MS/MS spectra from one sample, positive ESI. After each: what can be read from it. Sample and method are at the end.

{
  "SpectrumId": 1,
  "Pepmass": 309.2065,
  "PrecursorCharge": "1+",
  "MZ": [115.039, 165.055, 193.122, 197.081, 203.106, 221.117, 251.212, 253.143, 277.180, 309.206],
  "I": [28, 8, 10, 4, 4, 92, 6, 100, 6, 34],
  "assignment": ["C5H7O3+", "C9H9O3+", "C12H17O2+", "C10H13O4+", "", "C13H17O3+", "", "C14H21O4+", "C17H25O3+", "C18H29O4+ precursor"]
}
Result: C18H29O4+; most likely C18H28O4 as [M+H]+. No structure assigned. (p = 0.95). Retention time: 12.0 min.

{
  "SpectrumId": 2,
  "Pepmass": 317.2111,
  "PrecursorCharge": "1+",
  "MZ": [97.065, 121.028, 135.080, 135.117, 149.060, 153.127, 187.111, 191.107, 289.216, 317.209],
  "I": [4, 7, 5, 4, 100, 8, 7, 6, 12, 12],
  "assignment": ["", "C7H5O2+", "C9H11O+", "", "C9H9O2+", "C10H17O+", "C13H15O+", "C12H15O2+", "C19H29O2+", "C20H29O3+ precursor"]
}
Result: Ion formula C20H29O3+; adduct and structure open. (p = 0.99). Retention time: 12.3 min.

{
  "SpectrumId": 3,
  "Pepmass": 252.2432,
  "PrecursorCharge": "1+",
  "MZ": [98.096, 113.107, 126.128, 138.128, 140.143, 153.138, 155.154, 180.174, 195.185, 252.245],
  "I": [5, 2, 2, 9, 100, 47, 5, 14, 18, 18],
  "assignment": ["C6H12N+", "", "", "C9H16N+", "C9H18N+", "C9H17N2+", "C9H19N2+", "C12H22N+", "C12H23N2+", "C15H30N3+ precursor"]
}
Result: C15H30N3+; most likely C15H29N3 as [M+H]+. No structure assigned. (p = 0.98). Retention time: 12.6 min.

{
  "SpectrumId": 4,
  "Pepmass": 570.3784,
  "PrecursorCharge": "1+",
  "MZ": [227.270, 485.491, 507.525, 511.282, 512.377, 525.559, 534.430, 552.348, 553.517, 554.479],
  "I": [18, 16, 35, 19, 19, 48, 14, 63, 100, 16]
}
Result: Not annotated. Retention time: 12.6 min.

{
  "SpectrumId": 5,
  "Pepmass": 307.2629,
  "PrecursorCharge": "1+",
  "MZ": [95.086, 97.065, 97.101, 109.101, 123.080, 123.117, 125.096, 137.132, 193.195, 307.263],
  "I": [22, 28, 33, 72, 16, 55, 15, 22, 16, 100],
  "assignment": ["C7H11+", "C6H9O+", "C7H13+", "C8H13+", "C8H11O+", "C9H15+", "C8H13O+", "C10H17+", "C14H25+", "C20H35O2+ precursor"]
}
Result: C20H35O2+; most likely C20H34O2 as [M+H]+. No structure assigned. (p = 0.87). Retention time: 13.0 min.

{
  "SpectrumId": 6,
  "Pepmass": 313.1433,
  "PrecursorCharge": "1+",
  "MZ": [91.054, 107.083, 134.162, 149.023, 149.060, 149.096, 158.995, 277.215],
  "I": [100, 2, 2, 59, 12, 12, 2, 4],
  "assignment": ["C7H7+", "", "", "C8H5O3+", "C9H9O2+", "C10H13O+", "", ""]
}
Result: Benzyl butyl phthalate, CCCCOC(=O)c1ccccc1C(=O)OCc1ccccc1 or a close isomer (C19H20O4, [M+H]+). (p = 0.92). Retention time: 13.6 min.
Possible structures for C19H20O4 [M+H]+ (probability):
- Benzyl butyl phthalate, CCCCOC(=O)c1ccccc1C(=O)OCc1ccccc1, p=0.92
- not listed, p=0.08

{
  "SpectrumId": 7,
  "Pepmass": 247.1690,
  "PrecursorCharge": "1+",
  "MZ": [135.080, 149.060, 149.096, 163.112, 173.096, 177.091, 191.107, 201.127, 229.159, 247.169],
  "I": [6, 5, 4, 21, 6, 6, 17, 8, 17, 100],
  "assignment": ["C9H11O+", "C9H9O2+", "C10H13O+", "C11H15O+", "C12H13O+", "C11H13O2+", "C12H15O2+", "C14H17O+", "C16H21O+", "C16H23O2+ precursor"]
}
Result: C16H23O2+; most likely C16H22O2 as [M+H]+. No structure assigned. (p = 0.90). Retention time: 13.8 min.

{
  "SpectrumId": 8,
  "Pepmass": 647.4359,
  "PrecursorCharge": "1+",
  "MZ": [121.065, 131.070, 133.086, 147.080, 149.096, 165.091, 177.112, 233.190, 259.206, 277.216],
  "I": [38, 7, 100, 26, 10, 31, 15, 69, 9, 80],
  "assignment": ["C8H9O+", "C6H11O3+", "C6H13O3+", "C10H11O+", "C10H13O+", "C10H13O2+", "C8H17O4+", "C16H25O+", "C18H27O+", "C18H29O2+"]
}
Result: Ion formula C34H63O11+; adduct and structure open. (p = 0.96). Retention time: 13.9 min.

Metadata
Organism or sample type: Homo sapiens
MS platform: LTQ Orbitrap Velos
Study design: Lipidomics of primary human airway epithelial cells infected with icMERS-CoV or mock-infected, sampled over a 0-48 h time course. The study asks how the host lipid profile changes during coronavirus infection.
This injection: time: 48 h; method: lipidomics LC-MS/MS positive mode, HSS T3 column, LTQ Orbitrap Velos; material: primary human airway epithelial cells; treatment: mock infection
Project: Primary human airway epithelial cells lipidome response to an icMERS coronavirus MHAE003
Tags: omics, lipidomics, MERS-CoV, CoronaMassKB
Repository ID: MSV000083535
